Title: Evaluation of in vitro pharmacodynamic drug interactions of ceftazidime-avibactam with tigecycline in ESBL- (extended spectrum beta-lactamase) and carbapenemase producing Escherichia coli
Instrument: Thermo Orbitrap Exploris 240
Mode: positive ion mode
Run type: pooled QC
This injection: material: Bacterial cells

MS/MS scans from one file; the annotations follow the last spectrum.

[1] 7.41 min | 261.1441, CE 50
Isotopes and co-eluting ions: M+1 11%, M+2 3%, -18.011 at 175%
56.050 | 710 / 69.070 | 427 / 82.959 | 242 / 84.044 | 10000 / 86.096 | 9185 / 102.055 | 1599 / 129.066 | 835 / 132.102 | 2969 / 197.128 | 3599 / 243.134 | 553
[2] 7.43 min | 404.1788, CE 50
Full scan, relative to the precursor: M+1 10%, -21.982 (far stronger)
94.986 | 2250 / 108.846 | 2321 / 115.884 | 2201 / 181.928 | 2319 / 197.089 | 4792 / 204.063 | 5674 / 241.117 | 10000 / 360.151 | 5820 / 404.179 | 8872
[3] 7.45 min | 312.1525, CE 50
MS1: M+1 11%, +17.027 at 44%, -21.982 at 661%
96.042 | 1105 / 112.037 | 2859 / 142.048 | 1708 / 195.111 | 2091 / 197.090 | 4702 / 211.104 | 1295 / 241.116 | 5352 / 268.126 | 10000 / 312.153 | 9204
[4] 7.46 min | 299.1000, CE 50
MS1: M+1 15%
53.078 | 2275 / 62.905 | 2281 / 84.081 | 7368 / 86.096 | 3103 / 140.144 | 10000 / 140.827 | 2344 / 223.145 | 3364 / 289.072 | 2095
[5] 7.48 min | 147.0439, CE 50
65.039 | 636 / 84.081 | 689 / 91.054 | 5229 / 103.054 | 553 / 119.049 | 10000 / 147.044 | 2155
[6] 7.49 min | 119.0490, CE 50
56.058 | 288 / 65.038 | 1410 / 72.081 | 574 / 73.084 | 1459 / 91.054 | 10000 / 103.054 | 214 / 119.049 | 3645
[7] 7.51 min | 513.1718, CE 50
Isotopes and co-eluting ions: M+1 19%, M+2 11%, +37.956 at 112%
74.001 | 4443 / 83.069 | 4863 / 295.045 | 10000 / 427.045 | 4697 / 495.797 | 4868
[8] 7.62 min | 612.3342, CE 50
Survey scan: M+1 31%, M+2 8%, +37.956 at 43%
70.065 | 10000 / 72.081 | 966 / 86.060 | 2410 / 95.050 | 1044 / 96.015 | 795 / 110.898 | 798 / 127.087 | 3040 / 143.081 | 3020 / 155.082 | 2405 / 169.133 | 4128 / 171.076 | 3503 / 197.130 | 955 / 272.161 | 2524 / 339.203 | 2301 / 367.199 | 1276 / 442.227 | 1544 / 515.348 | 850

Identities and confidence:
1 (261.1441): Ion C11H21N2O5+, likely [M+H]+ of C11H20N2O5; structure open. Class: Carboxylic acids and derivatives.
Assigned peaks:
  56.050 C3H6N+
  69.070 C5H9+
  84.044 C4H6NO+
  86.096 C5H12N+
  102.055 C4H8NO2+
  129.066 C5H9N2O2+
  132.102 C6H14NO2+
  197.128 C10H17N2O2+ (CH2O2 + H2O lost)
  243.134 C11H19N2O4+ (H2O lost)
Candidates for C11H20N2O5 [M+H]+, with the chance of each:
  glutamylisoleucine, CCC(C)C(NC(=O)C(N)CCC(=O)O)C(=O)O, p=43%
  Glu-Leu, CC(C)CC(NC(=O)C(N)CCC(=O)O)C(=O)O, p=3%
  gamma-Glu-Ile, CCC(C)C(NC(=O)CCC(N)C(=O)O)C(=O)O, p=3%
  other, p=51%
2 (404.1788): Ion C18H27N3NaO6+, likely [M+Na]+ of C18H27N3O6; structure open. This ion alone may not settle the call.
Assigned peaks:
  197.089 C7H14N2NaO3+
  204.063 C9H11NNaO3+
  241.117 C9H18N2NaO4+
  404.179 precursor
3 (312.1525): Ion C12H23N3NaO5+, likely [M+Na]+ of C12H23N3O5; structure open.
Assigned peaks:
  96.042 C3H7NNaO+
  112.037 C3H7NNaO2+
  142.048 C4H9NNaO3+
  197.090 C7H14N2NaO3+
  211.104 C8H16N2NaO3+
  241.116 C9H18N2NaO4+ (C3H5NO lost)
  268.126 C10H19N3NaO4+ (C2H4O lost)
  312.153 precursor
Candidates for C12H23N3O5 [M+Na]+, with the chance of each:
  Thr-Val-Ala, CC(NC(=O)C(NC(=O)C(N)C(C)O)C(C)C)C(=O)O, p=45%
  other, p=55%
4 (299.1000): Ion C11H20KN2O5+, likely [M+K]+ of C11H20N2O5; structure open. This ion alone may not settle the call.
Assigned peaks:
  84.081 C5H10N+
  86.096 C5H12N+
  140.144 C9H18N+
5 (147.0439): The ion is C9H7O2+. Possibly formed in the source.
Assigned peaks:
  65.039 C5H5+ (C4H2O2 lost)
  91.054 C7H7+ (C2O2 lost)
  103.054 C8H7+ (CO2 lost)
  119.049 C8H7O+ (CO lost)
  147.044 precursor
6 (119.0490): The ion is C8H7O+.
Assigned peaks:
  65.038 C5H5+ (C3H2O lost)
  91.054 C7H7+ (CO lost)
  119.049 precursor
Candidates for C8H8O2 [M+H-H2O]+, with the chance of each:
  Phenylacetic acid, O=C(O)Cc1ccccc1, p=30%
  other, p=70%
7 (513.1718): No annotation.
8 (612.3342): Ion C27H46N7O9+, likely [M+H]+ of C27H45N7O9; structure open.
Assigned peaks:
  70.065 C4H8N+
  72.081 C4H10N+
  86.060 C4H8NO+
  127.087 C6H11N2O+
  143.081 C6H11N2O2+
  155.082 C7H11N2O2+
  169.133 C9H17N2O+
  171.076 C7H11N2O3+
  339.203 C16H27N4O4+
  367.199 C19H29NO6+•
